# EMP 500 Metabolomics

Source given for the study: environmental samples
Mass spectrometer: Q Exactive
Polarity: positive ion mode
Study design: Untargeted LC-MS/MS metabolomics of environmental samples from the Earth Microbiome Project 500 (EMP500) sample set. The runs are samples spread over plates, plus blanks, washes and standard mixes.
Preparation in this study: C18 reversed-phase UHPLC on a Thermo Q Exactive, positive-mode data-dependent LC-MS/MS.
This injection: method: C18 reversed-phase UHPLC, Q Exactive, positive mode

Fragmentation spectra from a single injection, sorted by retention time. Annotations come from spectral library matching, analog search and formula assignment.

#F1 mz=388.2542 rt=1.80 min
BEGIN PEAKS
m/z 87.0441 intensiteit 34
m/z 89.0598 intensiteit 1000 <C4H9O2+ (*CCOCCO)>
m/z 90.0630 intensiteit 22
m/z 133.0860 intensiteit 654 <C6H13O3+ (*CCOCCOCCO)>
m/z 177.1123 intensiteit 190 <C8H17O4+ (*CCOCCOCCOCCO)>
m/z 221.1387 intensiteit 22
m/z 283.1747 intensiteit 26
m/z 327.2011 intensiteit 22
m/z 371.2279 intensiteit 189 <C16H35O9+ loss of NH3>
END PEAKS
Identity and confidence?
C16H34O9, seen as [M+NH4]+; assigned to Octaethylene glycol, OCCOCCOCCOCCOCCOCCOCCOCCO. (p = 0.90).
Chance of each structure for C16H34O9 [M+NH4]+: Octaethylene glycol, OCCOCCOCCOCCOCCOCCOCCOCCO (0.90); something else (0.10)

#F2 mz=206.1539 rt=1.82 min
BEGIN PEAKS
m/z 95.0856 intensiteit 16
m/z 109.1013 intensiteit 14
m/z 123.0807 intensiteit 24 <C8H11O+ loss of C5H9N>
m/z 129.0733 intensiteit 13
m/z 146.0965 intensiteit 29 <C10H12N+ loss of C3H8O>
m/z 150.0915 intensiteit 354 <C9H12NO+ loss of C4H8>
m/z 151.0950 intensiteit 17
m/z 159.0838 intensiteit 32
m/z 160.0873 intensiteit 65
m/z 160.1121 intensiteit 17
m/z 161.0793 intensiteit 73
m/z 163.0992 intensiteit 24
m/z 164.1072 intensiteit 496 <C10H14NO+ loss of C3H6>
m/z 165.1108 intensiteit 25
m/z 172.1122 intensiteit 12
m/z 173.1202 intensiteit 42
m/z 176.1072 intensiteit 24 <C11H14NO+ loss of C2H6>
m/z 177.1149 intensiteit 207
m/z 178.1227 intensiteit 269 <C11H16NO+ loss of C2H4>
m/z 179.1264 intensiteit 13
m/z 184.0681 intensiteit 18
m/z 187.0791 intensiteit 22
m/z 188.0819 intensiteit 15
m/z 188.1435 intensiteit 399 <C13H18N+ loss of H2O>
m/z 189.1470 intensiteit 28
m/z 191.1306 intensiteit 226 <C12H17NO+•>
m/z 192.1339 intensiteit 14
m/z 206.1542 intensiteit 1000 <precursor>
END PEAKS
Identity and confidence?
The ion is C13H20NO+. (p = 1.00)

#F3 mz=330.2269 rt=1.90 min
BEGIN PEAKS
m/z 76.0759 intensiteit 97 <C3H10NO+>
m/z 81.0700 intensiteit 76 <C6H9+>
m/z 84.0809 intensiteit 45 <C5H10N+>
m/z 115.0390 intensiteit 47 <C5H7O3+>
m/z 116.1070 intensiteit 1000 <C6H14NO+>
m/z 117.1103 intensiteit 28
m/z 123.1168 intensiteit 269 <C9H15+>
m/z 142.1227 intensiteit 40
m/z 330.2278 intensiteit 364 <precursor>
END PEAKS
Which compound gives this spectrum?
Likely formula C17H31NO5 ([M+H]+, ion C17H32NO5+). Likely class: Fatty Acyls. (p = 0.97).
Chance of each structure for C17H31NO5 [M+H]+: COCCN1C(C)(C)CC(OC(=O)CCCC(=O)O)CC1(C)C (in silico) (0.09); COCCN1C(C)(C)CC(OC(=O)CCC(=O)OC)CC1(C)C (in silico) (0.06); something else (0.85)

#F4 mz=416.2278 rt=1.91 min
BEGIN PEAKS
m/z 81.0700 intensiteit 110 <C6H9+>
m/z 84.0809 intensiteit 79 <C5H10N+>
m/z 89.0597 intensiteit 32
m/z 95.0856 intensiteit 20
m/z 99.0441 intensiteit 69 <C5H7O2+>
m/z 102.0914 intensiteit 93 <C5H12NO+>
m/z 115.0390 intensiteit 78 <C5H7O3+>
m/z 123.1168 intensiteit 388 <C9H15+>
m/z 133.0860 intensiteit 20
m/z 145.0497 intensiteit 65 <C6H9O4+>
m/z 159.0653 intensiteit 255 <C7H11O4+>
m/z 176.0917 intensiteit 54 <C7H14NO4+>
m/z 202.1074 intensiteit 312 <C9H16NO4+>
m/z 216.1233 intensiteit 1000 <C10H18NO4+>
m/z 217.1266 intensiteit 57
m/z 242.1387 intensiteit 44 <C12H20NO4+>
m/z 416.2279 intensiteit 427 <precursor>
END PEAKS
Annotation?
Likely formula C20H33NO8 ([M+H]+, ion C20H34NO8+). (p = 0.96)

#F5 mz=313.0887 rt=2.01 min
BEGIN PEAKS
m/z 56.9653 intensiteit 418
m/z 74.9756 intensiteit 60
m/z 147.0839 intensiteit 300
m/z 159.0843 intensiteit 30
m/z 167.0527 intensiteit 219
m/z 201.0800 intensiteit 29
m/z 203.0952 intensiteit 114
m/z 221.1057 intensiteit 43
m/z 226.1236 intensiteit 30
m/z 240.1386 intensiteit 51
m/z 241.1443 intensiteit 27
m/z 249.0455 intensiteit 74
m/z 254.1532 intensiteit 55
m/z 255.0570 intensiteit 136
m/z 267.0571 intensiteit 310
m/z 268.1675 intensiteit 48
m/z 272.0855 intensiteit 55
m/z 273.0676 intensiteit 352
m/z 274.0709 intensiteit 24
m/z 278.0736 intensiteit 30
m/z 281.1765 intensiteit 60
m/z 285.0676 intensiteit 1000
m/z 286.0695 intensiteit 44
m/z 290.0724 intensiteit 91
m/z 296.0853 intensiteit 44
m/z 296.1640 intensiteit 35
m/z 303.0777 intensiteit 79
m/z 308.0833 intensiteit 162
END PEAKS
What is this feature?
Not annotated.

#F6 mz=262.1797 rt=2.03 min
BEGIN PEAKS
m/z 81.0703 intensiteit 22 <C6H9+>
m/z 93.0699 intensiteit 44 <C7H9+>
m/z 95.0855 intensiteit 41 <C7H11+>
m/z 107.0855 intensiteit 50 <C8H11+>
m/z 109.1008 intensiteit 33 <C8H13+>
m/z 119.0855 intensiteit 20 <C9H11+>
m/z 121.1011 intensiteit 38 <C9H13+>
m/z 131.0526 intensiteit 77
m/z 135.1170 intensiteit 39 <C10H15+>
m/z 171.0814 intensiteit 21
m/z 185.0998 intensiteit 41
m/z 195.1206 intensiteit 42
m/z 199.1149 intensiteit 58
m/z 201.1104 intensiteit 19
m/z 201.1516 intensiteit 22
m/z 202.1232 intensiteit 37 <C13H16NO+ loss of C3H8O>
m/z 202.1592 intensiteit 42 <C14H20N+ loss of C2H4O2>
m/z 204.1376 intensiteit 71 <C13H18NO+ loss of C3H6O>
m/z 217.1254 intensiteit 20
m/z 219.1602 intensiteit 22
m/z 220.0795 intensiteit 163
m/z 220.1696 intensiteit 57 <C14H22NO+ loss of C2H2O>
m/z 239.0694 intensiteit 33
m/z 244.1351 intensiteit 40
m/z 244.1695 intensiteit 459 <C16H22NO+ loss of H2O>
m/z 245.1023 intensiteit 115
m/z 245.1742 intensiteit 54
m/z 262.1803 intensiteit 1000 <precursor>
END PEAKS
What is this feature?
The ion is C16H24NO2+. (p = 0.98)

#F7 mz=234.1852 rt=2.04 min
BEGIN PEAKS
m/z 74.0967 intensiteit 25 <C4H12N+>
m/z 150.0916 intensiteit 31 <C9H12NO+ loss of C6H12>
m/z 162.0910 intensiteit 12
m/z 163.0996 intensiteit 9
m/z 164.1071 intensiteit 108 <C10H14NO+ loss of C5H10>
m/z 176.1070 intensiteit 46 <C11H14NO+ loss of C4H10>
m/z 177.1146 intensiteit 25
m/z 178.1227 intensiteit 299 <C11H16NO+ loss of C4H8>
m/z 179.1263 intensiteit 24
m/z 190.1226 intensiteit 96 <C12H16NO+ loss of C3H8>
m/z 191.1304 intensiteit 189 <C12H17NO+•>
m/z 191.1661 intensiteit 25
m/z 192.1383 intensiteit 451 <C12H18NO+ loss of C3H6>
m/z 193.0653 intensiteit 16
m/z 193.1418 intensiteit 37
m/z 204.1384 intensiteit 40 <C13H18NO+ loss of C2H6>
m/z 205.1462 intensiteit 435 <C13H19NO+•>
m/z 206.1531 intensiteit 88 <C13H20NO+ loss of C2H4>
m/z 216.1392 intensiteit 13
m/z 216.1750 intensiteit 14
m/z 218.1498 intensiteit 9
m/z 219.1620 intensiteit 301 <C14H21NO+•>
m/z 220.1652 intensiteit 26
m/z 234.1854 intensiteit 1000 <precursor>
END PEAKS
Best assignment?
Likely formula C15H23NO ([M+H]+, ion C15H24NO+). (p = 0.95)

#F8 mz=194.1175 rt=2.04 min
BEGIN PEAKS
m/z 55.0547 intensiteit 20
m/z 58.0656 intensiteit 167 <C3H8N+>
m/z 62.9904 intensiteit 26
m/z 69.0703 intensiteit 24 <C5H9+>
m/z 71.0857 intensiteit 26 <C5H11+>
m/z 79.0544 intensiteit 13
m/z 81.0700 intensiteit 270 <C6H9+>
m/z 82.0734 intensiteit 41
m/z 83.0856 intensiteit 14
m/z 85.1012 intensiteit 15
m/z 87.0262 intensiteit 16
m/z 89.0599 intensiteit 35
m/z 93.0368 intensiteit 22
m/z 105.0371 intensiteit 53
m/z 107.0489 intensiteit 27 <C7H7O+ loss of C4H9NO>
m/z 115.0573 intensiteit 23
m/z 129.0733 intensiteit 132
m/z 130.0767 intensiteit 25
m/z 135.0441 intensiteit 542 <C8H7O2+ loss of C3H9N>
m/z 135.1165 intensiteit 14
m/z 136.0474 intensiteit 14
m/z 148.0871 intensiteit 20
m/z 149.0796 intensiteit 18
m/z 149.0991 intensiteit 19
m/z 151.1113 intensiteit 17
m/z 177.1275 intensiteit 20
m/z 194.1175 intensiteit 1000 <precursor>
END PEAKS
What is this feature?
The ion is C11H16NO2+. (p = 1.00).
Chance of each structure for C11H16NO2 [M]+: (4-carboxyphenyl)methyl-trimethylazanium, C[N+](C)(C)Cc1ccc(C(=O)O)cc1 (0.30); something else (0.70)

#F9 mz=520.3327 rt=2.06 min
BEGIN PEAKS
m/z 87.0441 intensiteit 98 <C4H7O2+>
m/z 89.0598 intensiteit 1000 <C4H9O2+ (*CCOCCO)>
m/z 131.0706 intensiteit 44 <C6H11O3+>
m/z 133.0860 intensiteit 633 <C6H13O3+ (*CCOCCOCCO)>
m/z 134.0896 intensiteit 21
m/z 177.1123 intensiteit 186 <C8H17O4+ (*CCOCCOCCOCCO)>
m/z 221.1388 intensiteit 31 <C10H21O5+ (*CCOCCOCCOCCOCCO)>
m/z 256.1693 intensiteit 67
m/z 503.3068 intensiteit 57 <C22H47O12+ loss of NH3>
END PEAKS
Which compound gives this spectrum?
Putatively undecaethylene glycol (C22H46O12, [M+NH4]+): OCCOCCOCCOCCOCCOCCOCCOCCOCCOCCOCCO

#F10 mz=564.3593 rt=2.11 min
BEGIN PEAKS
m/z 87.0442 intensiteit 114 <C4H7O2+>
m/z 89.0598 intensiteit 1000 <C4H9O2+ (*CCOCCO)>
m/z 107.0704 intensiteit 23
m/z 131.0703 intensiteit 40 <C6H11O3+>
m/z 133.0860 intensiteit 614 <C6H13O3+ (*CCOCCOCCO)>
m/z 134.0894 intensiteit 23
m/z 177.1123 intensiteit 164 <C8H17O4+ (*CCOCCOCCOCCO)>
m/z 221.1394 intensiteit 26 <C10H21O5+ (*CCOCCOCCOCCOCCO)>
m/z 447.3481 intensiteit 27
m/z 547.3337 intensiteit 34 <C24H51O13+ loss of NH3>
END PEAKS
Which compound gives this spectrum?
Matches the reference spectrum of dodecaethylene glycol. Formula C24H50O13, ion [M+NH4]+, structure O(CCOCCOCCO)CCOCCOCCOCCOCCOCCOCCOCCOCCO. (Organooxygen compounds)

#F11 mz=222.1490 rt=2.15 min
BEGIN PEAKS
m/z 59.0496 intensiteit 7
m/z 74.0966 intensiteit 9
m/z 139.0756 intensiteit 6
m/z 162.0915 intensiteit 11
m/z 163.0754 intensiteit 8
m/z 164.1074 intensiteit 6
m/z 165.1102 intensiteit 9
m/z 174.0916 intensiteit 11
m/z 176.1434 intensiteit 33 <C12H18N+ loss of CH2O2>
m/z 178.1230 intensiteit 8
m/z 179.1305 intensiteit 26
m/z 180.1019 intensiteit 276 <C10H14NO2+ loss of C3H6>
m/z 181.0656 intensiteit 6
m/z 181.1056 intensiteit 13
m/z 187.1112 intensiteit 9
m/z 189.1143 intensiteit 7
m/z 192.1020 intensiteit 19 <C11H14NO2+ loss of C2H6>
m/z 203.1625 intensiteit 6
m/z 204.1385 intensiteit 184 <C13H18NO+ loss of H2O>
m/z 205.1228 intensiteit 63 <C13H17O2+ loss of NH3>
m/z 205.1416 intensiteit 11
m/z 207.1255 intensiteit 95 <C12H17NO2+•>
m/z 222.1491 intensiteit 1000 <precursor>
END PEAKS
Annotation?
The ion is C13H20NO2+. (p = 1.00)

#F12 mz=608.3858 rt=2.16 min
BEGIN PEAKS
m/z 73.0650 intensiteit 21 <C4H9O+>
m/z 87.0441 intensiteit 120 <C4H7O2+>
m/z 89.0598 intensiteit 1000 <C4H9O2+>
m/z 107.0704 intensiteit 21
m/z 131.0703 intensiteit 43
m/z 133.0860 intensiteit 585 <C6H13O3+>
m/z 175.0966 intensiteit 24
m/z 177.1122 intensiteit 170 <C8H17O4+>
m/z 221.1385 intensiteit 25 <C10H21O5+>
m/z 447.3473 intensiteit 23
END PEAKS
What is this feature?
Level 3: C26H54O14 | [M+NH4]+ | HO-PEG13-OH or isomer | OCCOCCOCCOCCOCCOCCOCCOCCOCCOCCOCCOCCOCCO

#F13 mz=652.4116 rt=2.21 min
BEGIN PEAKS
m/z 73.0650 intensiteit 23 <C4H9O+>
m/z 87.0442 intensiteit 159 <C4H7O2+>
m/z 89.0598 intensiteit 1000 <C4H9O2+>
m/z 131.0706 intensiteit 53 <C6H11O3+>
m/z 133.0860 intensiteit 703 <C6H13O3+>
m/z 175.0970 intensiteit 31 <C8H15O4+>
m/z 177.1122 intensiteit 175 <C8H17O4+>
m/z 221.1389 intensiteit 24 <C10H21O5+>
m/z 447.3475 intensiteit 32
END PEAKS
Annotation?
Formula C28H58O15, ion [M+NH4]+. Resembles HO-PEG14-OH (OCCOCCOCCOCCOCCOCCOCCOCCOCCOCCOCCOCCOCCOCCO) but not peak for peak; possibly an isomer.

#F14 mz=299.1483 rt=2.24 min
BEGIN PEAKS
m/z 55.0184 intensiteit 26
m/z 55.0547 intensiteit 38
m/z 57.0340 intensiteit 64 <C3H5O+>
m/z 61.0288 intensiteit 65 <C2H5O2+>
m/z 69.0338 intensiteit 889 <C4H5O+>
m/z 71.0494 intensiteit 51 <C4H7O+>
m/z 73.0286 intensiteit 24
m/z 81.0336 intensiteit 38
m/z 83.0493 intensiteit 294 <C5H7O+>
m/z 85.0285 intensiteit 230 <C4H5O2+>
m/z 87.0442 intensiteit 84 <C4H7O2+>
m/z 99.0441 intensiteit 66 <C5H7O2+>
m/z 103.0390 intensiteit 88 <C4H7O3+>
m/z 107.0856 intensiteit 549 <C8H11+>
m/z 108.0889 intensiteit 24
m/z 111.0441 intensiteit 271 <C6H7O2+>
m/z 119.0856 intensiteit 60 <C9H11+>
m/z 129.0547 intensiteit 431 <C6H9O3+>
m/z 135.0805 intensiteit 1000 <C9H11O+>
m/z 136.0838 intensiteit 47
m/z 147.0652 intensiteit 203 <C6H11O4+>
m/z 165.0759 intensiteit 121 <C6H13O5+>
m/z 240.1383 intensiteit 32
m/z 280.1695 intensiteit 27
END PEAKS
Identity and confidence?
Likely formula C15H22O6 ([M+H]+, ion C15H23O6+). (p = 0.98).
Chance of each structure for C15H22O6 [M+H]+: Cc1ccc(C2OCC(O)C(C(O)C(O)CO)O2)cc1C (0.14); Cc1ccc(C2OC(CO)C(O)C(C(O)CO)O2)cc1C (0.11); Cc1ccc(C2OCC(O)C(C(O)C(O)CO)O2)c(C)c1 (0.05); something else (0.70)

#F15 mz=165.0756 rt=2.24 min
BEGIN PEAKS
m/z 55.0183 intensiteit 46 <C3H3O+>
m/z 55.0547 intensiteit 102 <C4H7+>
m/z 57.0340 intensiteit 109 <C3H5O+>
m/z 57.0704 intensiteit 32
m/z 58.0737 intensiteit 30
m/z 61.0289 intensiteit 95 <C2H5O2+>
m/z 64.9861 intensiteit 50 <HO4+>
m/z 67.0545 intensiteit 29
m/z 69.0338 intensiteit 1000 <C4H5O+ loss of C2H8O4>
m/z 69.0702 intensiteit 237 <C5H9+ loss of CH4O5>
m/z 70.0735 intensiteit 325
m/z 71.0494 intensiteit 92 <C4H7O+ loss of C2H6O4>
m/z 71.0768 intensiteit 27
m/z 73.0287 intensiteit 48 <C3H5O2+ loss of C3H8O3>
m/z 79.0016 intensiteit 203
m/z 80.0048 intensiteit 67
m/z 81.0337 intensiteit 36
m/z 83.0493 intensiteit 414 <C5H7O+ loss of CH6O4>
m/z 85.0285 intensiteit 371 <C4H5O2+ loss of C2H8O3>
m/z 87.0442 intensiteit 72 <C4H7O2+ loss of C2H6O3>
m/z 93.0170 intensiteit 32
m/z 99.0440 intensiteit 55 <C5H7O2+ loss of CH6O3>
m/z 103.0390 intensiteit 174 <C4H7O3+ loss of C2H6O2>
m/z 110.1045 intensiteit 27
m/z 111.0441 intensiteit 261 <C6H7O2+ loss of 3 H2O>
m/z 112.1203 intensiteit 92
m/z 129.0547 intensiteit 209 <C6H9O3+ loss of 2 H2O>
m/z 147.0654 intensiteit 83 <C6H11O4+ loss of H2O>
END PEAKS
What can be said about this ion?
The ion is C6H13O5+. Likely class: Organooxygen compounds. (p = 1.00)

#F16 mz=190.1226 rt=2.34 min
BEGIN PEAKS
m/z 57.0340 intensiteit 21 <C3H5O+>
m/z 57.0704 intensiteit 11
m/z 69.0702 intensiteit 28 <C5H9+>
m/z 71.0494 intensiteit 12
m/z 81.0700 intensiteit 13
m/z 83.0856 intensiteit 19 <C6H11+>
m/z 85.1012 intensiteit 13
m/z 121.1011 intensiteit 17
m/z 123.1169 intensiteit 18 <C9H15+ loss of C3HNO>
m/z 129.0736 intensiteit 12
m/z 134.0964 intensiteit 15
m/z 141.0733 intensiteit 11
m/z 141.1273 intensiteit 17
m/z 148.1121 intensiteit 214 <C10H14N+ loss of C2H2O>
m/z 149.0996 intensiteit 27
m/z 160.1113 intensiteit 13
m/z 161.1201 intensiteit 13
m/z 162.1275 intensiteit 11
m/z 172.1121 intensiteit 226 <C12H14N+ loss of H2O>
m/z 173.0991 intensiteit 11
m/z 173.1165 intensiteit 13
m/z 175.0993 intensiteit 416 <C11H13NO+•>
m/z 176.1028 intensiteit 17
m/z 190.1229 intensiteit 1000 <precursor>
END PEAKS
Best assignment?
Likely formula C12H15NO ([M+H]+, ion C12H16NO+). (p = 0.90)

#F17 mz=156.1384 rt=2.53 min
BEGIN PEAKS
m/z 55.0547 intensiteit 48 <C4H7+>
m/z 56.9653 intensiteit 118
m/z 57.0704 intensiteit 186 <C4H9+ loss of C5H9NO>
m/z 69.0703 intensiteit 40 <C5H9+ loss of C4H9NO>
m/z 72.0811 intensiteit 1000 <C4H10N+ loss of C5H8O>
m/z 73.0844 intensiteit 21
m/z 74.9312 intensiteit 211
m/z 81.0700 intensiteit 37
m/z 83.0856 intensiteit 21
m/z 88.9369 intensiteit 21
m/z 97.9914 intensiteit 48
m/z 101.0420 intensiteit 36
m/z 115.0578 intensiteit 39
m/z 116.0020 intensiteit 31
m/z 123.1168 intensiteit 26
m/z 133.9675 intensiteit 29
m/z 142.0780 intensiteit 25
END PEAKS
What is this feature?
The ion is C9H18NO+. (p = 0.99).
Chance of each structure: Imagabalin, CCCC(C)CC(N)CC(=O)O as [M+H-H2O]+ (0.25); 3-methyl-N-(2-methylprop-2-enyl)butanamide, C=C(C)CNC(=O)CC(C)C as [M+H]+ (0.05); something else (0.70)

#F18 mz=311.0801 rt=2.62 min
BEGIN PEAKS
m/z 92.0495 intensiteit 219 <C6H6N+>
m/z 108.0444 intensiteit 333 <C6H6NO+>
m/z 110.0600 intensiteit 21 <C6H8NO+>
m/z 127.0501 intensiteit 24 <C5H7N2O2+>
m/z 154.0611 intensiteit 31 <C6H8N3O2+>
m/z 155.0689 intensiteit 45
m/z 156.0115 intensiteit 657 <C6H6NO2S+>
m/z 156.0770 intensiteit 762 <C6H10N3O2+>
m/z 157.0147 intensiteit 15
m/z 157.0811 intensiteit 18
m/z 173.0583 intensiteit 27
m/z 218.0233 intensiteit 123 <C6H8N3O4S+ loss of C6H7N>
m/z 230.0799 intensiteit 30
m/z 236.0335 intensiteit 17
m/z 245.1033 intensiteit 170 <C12H13N4O2+ loss of H2O2S>
m/z 311.0803 intensiteit 1000 <precursor>
END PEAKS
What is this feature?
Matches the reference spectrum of Sulfadimethoxine. Formula C12H14N4O4S, ion [M+H]+, structure COc1cc(NS(=O)(=O)c2ccc(N)cc2)nc(OC)n1. The isomer Sulfadoxine (COc1ncnc(NS(=O)(=O)c2ccc(N)cc2)c1OC) fits about as well.

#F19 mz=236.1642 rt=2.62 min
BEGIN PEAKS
m/z 139.0753 intensiteit 24
m/z 176.1071 intensiteit 44 <C11H14NO+ loss of C3H8O>
m/z 180.1020 intensiteit 806 <C10H14NO2+ loss of C4H8>
m/z 181.1054 intensiteit 41
m/z 195.0840 intensiteit 25
m/z 218.1542 intensiteit 225 <C14H20NO+ loss of H2O>
m/z 221.1413 intensiteit 70
m/z 236.1648 intensiteit 1000 <precursor>
END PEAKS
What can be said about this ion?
The ion is C14H22NO2+. (p = 0.95)

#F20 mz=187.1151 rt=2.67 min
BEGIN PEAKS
m/z 55.0545 intensiteit 6
m/z 57.0704 intensiteit 5
m/z 62.9903 intensiteit 17 <CH3OS+>
m/z 67.0546 intensiteit 28 <C5H7+>
m/z 69.0702 intensiteit 43 <C5H9+>
m/z 73.0109 intensiteit 11 <C3H5S+>
m/z 77.0058 intensiteit 114 <C2H5OS+>
m/z 79.0543 intensiteit 7
m/z 81.0700 intensiteit 203 <C6H9+>
m/z 83.0855 intensiteit 7
m/z 91.0212 intensiteit 49 <C3H7OS+ loss of C7H12>
m/z 93.0699 intensiteit 12 <C7H9+ loss of C3H10OS>
m/z 95.0855 intensiteit 163 <C7H11+ loss of C3H8OS>
m/z 97.1013 intensiteit 8
m/z 105.0369 intensiteit 8
m/z 107.0857 intensiteit 8 <C8H11+ loss of C2H8OS>
m/z 109.1011 intensiteit 6
m/z 111.1169 intensiteit 40 <C8H15+ loss of C2H4OS>
m/z 125.1323 intensiteit 6
m/z 135.1169 intensiteit 13 <C10H15+ loss of H4OS>
m/z 137.1325 intensiteit 82 <C10H17+ loss of H2OS>
m/z 187.1152 intensiteit 1000 <precursor>
END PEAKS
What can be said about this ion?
The ion is C10H19OS+. (p = 0.99)

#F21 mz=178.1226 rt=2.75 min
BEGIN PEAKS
m/z 55.0547 intensiteit 154 <C4H7+>
m/z 56.0582 intensiteit 25
m/z 57.0704 intensiteit 241 <C4H9+>
m/z 58.0737 intensiteit 41
m/z 60.9913 intensiteit 36
m/z 64.9861 intensiteit 258
m/z 67.0546 intensiteit 45 <C5H7+>
m/z 69.0702 intensiteit 1000 <C5H9+>
m/z 70.0735 intensiteit 187
m/z 71.0858 intensiteit 145 <C5H11+>
m/z 77.0058 intensiteit 33
m/z 79.0016 intensiteit 533
m/z 81.0701 intensiteit 101 <C6H9+ loss of C5H7NO>
m/z 83.0857 intensiteit 320 <C6H11+ loss of C5H5NO>
m/z 84.0890 intensiteit 72
m/z 89.0221 intensiteit 41
m/z 93.0171 intensiteit 54
m/z 97.1014 intensiteit 37
m/z 103.0378 intensiteit 75
m/z 107.0327 intensiteit 32
m/z 111.1169 intensiteit 151 <C8H15+ loss of C3HNO>
m/z 112.1203 intensiteit 44
m/z 117.0533 intensiteit 27
m/z 121.0485 intensiteit 34
m/z 123.1167 intensiteit 24
m/z 136.1121 intensiteit 93 <C9H14N+ loss of C2H2O>
m/z 160.1122 intensiteit 41 <C11H14N+ loss of H2O>
m/z 178.1223 intensiteit 337 <precursor>
END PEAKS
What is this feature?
The ion is C11H16NO+. (p = 0.97)

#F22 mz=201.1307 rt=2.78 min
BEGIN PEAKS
m/z 57.0703 intensiteit 26 <C4H9+>
m/z 62.9903 intensiteit 7 <CH3OS+>
m/z 67.0545 intensiteit 10 <C5H7+>
m/z 69.0702 intensiteit 41 <C5H9+>
m/z 77.0058 intensiteit 88 <C2H5OS+>
m/z 81.0700 intensiteit 40 <C6H9+>
m/z 83.0856 intensiteit 28 <C6H11+>
m/z 91.0212 intensiteit 12 <C3H7OS+>
m/z 93.0698 intensiteit 6 <C7H9+>
m/z 95.0855 intensiteit 134 <C7H11+>
m/z 96.0889 intensiteit 6
m/z 105.0368 intensiteit 6 <C4H9OS+ loss of C7H12>
m/z 109.1012 intensiteit 32 <C8H13+ loss of C3H8OS>
m/z 111.1169 intensiteit 6 <C8H15+ loss of C3H6OS>
m/z 119.0526 intensiteit 16 <C5H11OS+ loss of C6H10>
m/z 125.1325 intensiteit 53 <C9H17+ loss of C2H4OS>
m/z 131.0524 intensiteit 6 <C6H11OS+ loss of C5H10>
m/z 145.0683 intensiteit 12 <C7H13OS+ loss of C4H8>
m/z 149.1323 intensiteit 10 <C11H17+ loss of H4OS>
m/z 150.1362 intensiteit 7
m/z 151.1483 intensiteit 104 <C11H19+ loss of H2OS>
m/z 152.1520 intensiteit 6
m/z 184.0345 intensiteit 6
m/z 201.1307 intensiteit 1000 <precursor>
END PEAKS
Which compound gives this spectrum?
The ion is C11H21OS+. (p = 0.99)
